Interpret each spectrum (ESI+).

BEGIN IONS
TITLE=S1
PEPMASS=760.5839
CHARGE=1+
184.0729 100 C5H15NO4P+
760.5809 5 C42H83NO8P+ precursor
END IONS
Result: Ion C42H83NO8P+, likely [M+H]+ of C42H82NO8P; structure open. Likely class: Glycerophospholipids. Observed at 1145 s. Energy setting: 25.

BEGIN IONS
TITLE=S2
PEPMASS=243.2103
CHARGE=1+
95.0858 5 C7H11+
107.9669 7
109.1012 4 C8H13+
133.1010 5 C10H13+
135.1166 7 C10H15+
147.1165 10 C11H15+ loss of C7H12
149.1324 3 C11H17+ loss of C7H10
161.1321 8 C12H17+ loss of C6H10
187.1480 5 C14H19+ loss of C4H8
243.2101 100 C18H27+ precursor
END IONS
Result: The ion is C18H27+. Observed at 1146 s. Energy setting: 25.

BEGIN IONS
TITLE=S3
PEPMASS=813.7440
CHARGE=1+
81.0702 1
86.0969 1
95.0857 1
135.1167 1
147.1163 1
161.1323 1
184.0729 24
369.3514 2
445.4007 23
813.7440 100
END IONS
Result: Not annotated. Observed at 1142 s. Energy setting: 25.

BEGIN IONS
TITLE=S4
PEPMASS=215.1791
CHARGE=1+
95.0858 7 C7H11+
107.0856 3 C8H11+
109.1012 3 C8H13+
119.0855 4 C9H11+ loss of C7H12
121.1012 3 C9H13+ loss of C7H10
133.1010 8 C10H13+ loss of C6H10
145.1009 4 C11H13+ loss of C5H10
159.1164 7 C12H15+ loss of C4H8
173.1322 4 C13H17+ loss of C3H6
215.1789 100 C16H23+ precursor
END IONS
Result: The ion is C16H23+. Observed at 1146 s. Energy setting: 25.

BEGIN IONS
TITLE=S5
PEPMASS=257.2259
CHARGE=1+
95.0858 6 C7H11+
109.1012 6 C8H13+
121.1011 4 C9H13+
135.1166 8 C10H15+
147.1165 10 C11H15+
149.1322 6 C11H17+
161.1321 10 C12H17+ loss of C7H12
175.1477 10 C13H19+ loss of C6H10
201.1639 4 C15H21+ loss of C4H8
257.2258 100 C19H29+ precursor
END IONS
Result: The ion is C19H29+. Likely class: Steroids and steroid derivatives. Observed at 1146 s. Energy setting: 25.

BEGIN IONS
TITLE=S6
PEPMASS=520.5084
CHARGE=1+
83.0860 8 C6H11+
97.1015 6 C7H13+
121.1010 6 C9H13+
252.2679 6 C17H34N+
256.2621 5
264.2680 76 C18H34N+
280.2628 34 C18H34NO+
282.2786 11 C18H36NO+
502.4974 100 C34H64NO+ loss of H2O
520.5078 84 C34H66NO2+ precursor
END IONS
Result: Cer 18:1;O2/16:0, C34H67NO3, [M+H-H2O]+; ceramide by its class-specific fragments. Observed at 1145 s. Energy setting: 25.

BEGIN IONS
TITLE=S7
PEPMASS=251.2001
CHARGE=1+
81.0703 9 C6H9+
95.0857 13 C7H11+
109.1014 8 C8H13+
121.1011 12 C9H13+
133.1009 8 C10H13+
135.0803 9 C9H11O+
135.1167 9 C10H15+
215.1790 20 C16H23+ loss of 2 H2O
233.1893 21 C16H25O+ loss of H2O
251.2004 100 C16H27O2+ precursor
END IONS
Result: The ion is C16H27O2+. Observed at 1146 s. Energy setting: 25.

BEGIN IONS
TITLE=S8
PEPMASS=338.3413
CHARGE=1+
81.0702 10 C6H9+
83.0859 15 C6H11+
95.0858 11 C7H11+
97.1014 18 C7H13+
109.1012 9 C8H13+
111.1168 12 C8H15+
135.1166 9 C10H15+
303.3038 22
321.3147 27 C22H41O+ loss of NH3
338.3408 100 C22H44NO+ precursor
END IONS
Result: Ion C22H44NO+, likely [M+H]+ of C22H43NO; structure open. Likely class: Fatty Acyls. Observed at 1145 s. Energy setting: 25.

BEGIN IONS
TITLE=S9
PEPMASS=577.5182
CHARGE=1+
81.0703 12 C6H9+
83.0859 12 C6H11+
85.1015 9 C6H13+
95.0858 18 C7H11+
97.1014 10 C7H13+
109.1013 11 C8H13+
123.1168 6 C9H15+
239.2365 7 C16H31O+
265.2519 8 C18H33O+
577.5170 100 C37H69O4+ precursor
END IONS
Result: The ion is C37H69O4+. Likely class: Glycerolipids. Observed at 1142 s. Energy setting: 25.

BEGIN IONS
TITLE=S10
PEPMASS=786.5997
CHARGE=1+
86.0967 3
184.0729 100 C5H15NO4P+
786.5929 4 C44H85NO8P+ precursor
END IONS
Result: phosphatidylcholine; PC 36:2; C44H84NO8P; [M+H]+. Observed at 1144 s. Energy setting: 25.

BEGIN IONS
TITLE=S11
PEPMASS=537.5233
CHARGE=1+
81.0703 11 C6H9+
83.0859 11 C6H11+
85.1015 100 C6H13+
95.0858 23 C7H11+
97.1012 11 C7H13+
99.1172 15 C7H15+
109.1013 14 C8H13+
113.1326 8 C8H17+
239.2364 10 C16H31O+
300.0603 10
END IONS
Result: The ion is best explained as C35H69O3+. Observed at 1143 s. Energy setting: 25.

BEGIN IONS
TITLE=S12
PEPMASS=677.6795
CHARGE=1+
81.0703 16 C6H9+
83.0859 15 C6H11+
85.1016 100 C6H13+
95.0857 22 C7H11+
97.1016 11 C7H13+
99.1172 17 C7H15+
109.1013 18 C8H13+
111.1167 8 C8H15+
113.1324 9 C8H17+
123.1167 9 C9H15+
END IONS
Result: Precursor ion composition C45H89O3+; no structure assigned. Observed at 1144 s. Energy setting: 25.

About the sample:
Sample origin: Homo sapiens
MS platform: ABI Sciex 6600 TripleTOF
Study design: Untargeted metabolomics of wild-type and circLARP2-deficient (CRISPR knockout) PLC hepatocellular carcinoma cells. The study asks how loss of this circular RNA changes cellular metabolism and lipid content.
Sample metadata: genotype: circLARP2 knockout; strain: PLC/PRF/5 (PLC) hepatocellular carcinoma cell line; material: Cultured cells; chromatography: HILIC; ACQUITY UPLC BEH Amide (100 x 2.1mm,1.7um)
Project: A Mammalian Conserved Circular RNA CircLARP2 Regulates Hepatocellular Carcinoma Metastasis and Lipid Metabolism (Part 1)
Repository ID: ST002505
